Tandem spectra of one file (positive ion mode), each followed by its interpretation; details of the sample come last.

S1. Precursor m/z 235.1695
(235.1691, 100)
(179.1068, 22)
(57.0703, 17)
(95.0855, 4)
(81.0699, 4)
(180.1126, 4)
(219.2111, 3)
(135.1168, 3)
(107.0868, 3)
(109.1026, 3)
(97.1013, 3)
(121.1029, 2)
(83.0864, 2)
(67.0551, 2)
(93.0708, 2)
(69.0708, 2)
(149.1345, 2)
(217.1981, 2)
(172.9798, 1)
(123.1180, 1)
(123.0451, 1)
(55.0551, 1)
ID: C15H23O2+; most likely C15H22O2 as [M+H]+. No structure assigned. Eluted at 318 s.
Candidates for C15H22O2 [M+H]+, with the chance of each: 3,5-Ditert-butyl-4-hydroxybenzaldehyde, CC(C)(C)c1cc(C=O)cc(C(C)(C)C)c1O, p=0.22; 3,5-Di-tert-butylsalicylaldehyde, CC(C)(C)c1cc(C=O)c(O)c(C(C)(C)C)c1, p=0.13; 3,5-Di-tert-butylbenzoic acid, CC(C)(C)c1cc(C(=O)O)cc(C(C)(C)C)c1, p=0.04; something else, p=0.61
Peak formulas, by exact mass: 57.0703 = C4H9+; 67.0551 = C5H7+; 69.0708 = C5H9+; 81.0699 = C6H9+; 83.0864 = C6H11+; 93.0708 = C7H9+; 95.0855 = C7H11+; 97.1013 = C7H13+; 123.1180 = C9H15+; 135.1168 = C10H15+; 179.1068 = C11H15O2+ loss of C4H8; 235.1691 = C15H23O2+ (precursor)

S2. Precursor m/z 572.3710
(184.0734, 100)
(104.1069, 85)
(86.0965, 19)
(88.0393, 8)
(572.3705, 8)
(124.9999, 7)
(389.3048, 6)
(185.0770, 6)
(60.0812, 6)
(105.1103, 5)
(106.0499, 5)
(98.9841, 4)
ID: Level 3: LPC 22:4 | C30H54NO7P | [M+H]+. Eluted at 317 s.
Peak formulas, by exact mass: 60.0812 = C3H10N+; 86.0965 = C5H12N+; 88.0393 = C3H6NO2+; 104.1069 = C5H14NO+; 106.0499 = C3H8NO3+; 124.9999 = C2H6O4P+; 184.0734 = C5H15NO4P+; 389.3048 = C25H41O3+; 572.3705 = C30H55NO7P+ (precursor)

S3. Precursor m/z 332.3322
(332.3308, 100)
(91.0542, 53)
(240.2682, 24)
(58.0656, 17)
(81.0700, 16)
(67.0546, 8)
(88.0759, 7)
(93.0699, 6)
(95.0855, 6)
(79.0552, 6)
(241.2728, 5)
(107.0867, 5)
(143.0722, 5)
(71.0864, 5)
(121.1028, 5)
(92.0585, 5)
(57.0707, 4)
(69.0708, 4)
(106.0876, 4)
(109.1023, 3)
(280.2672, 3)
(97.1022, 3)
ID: [M]+ of C23H42N: Benzyl-dimethyl-tetradecylammonium, CCCCCCCCCCCCCC[N+](C)(C)Cc1ccccc1, or an isomer much like it. Eluted at 318 s.
Candidates for C23H42N [M]+, with the chance of each: Benzyl-dimethyl-tetradecylammonium, CCCCCCCCCCCCCC[N+](C)(C)Cc1ccccc1, p=1.00; something else, p=0.00
Peak formulas, by exact mass: 57.0707 = C4H9+; 58.0656 = C3H8N+; 67.0546 = C5H7+; 69.0708 = C5H9+; 71.0864 = C5H11+; 79.0552 = C6H7+; 81.0700 = C6H9+; 91.0542 = C7H7+; 93.0699 = C7H9+; 95.0855 = C7H11+; 97.1022 = C7H13+; 109.1023 = C8H13+; 240.2682 = C16H34N+ loss of C7H8; 332.3308 = C23H42N+ (precursor)

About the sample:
Source: Mus musculus
Mass spectrometer: Q-Exactive
Preparation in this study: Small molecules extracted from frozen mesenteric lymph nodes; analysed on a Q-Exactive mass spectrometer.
Sample metadata: material: mesenteric lymph node; latitude and longitude as deposited: 32.84 N, 117.26 W; treatment: room air control; medium: high-fat diet; time: 6 weeks; genotype: LDLR knockout
Data set: Mouse Mesenteric Lymph Node Metabolites
Keywords: Mouse, Lymph Node
Repository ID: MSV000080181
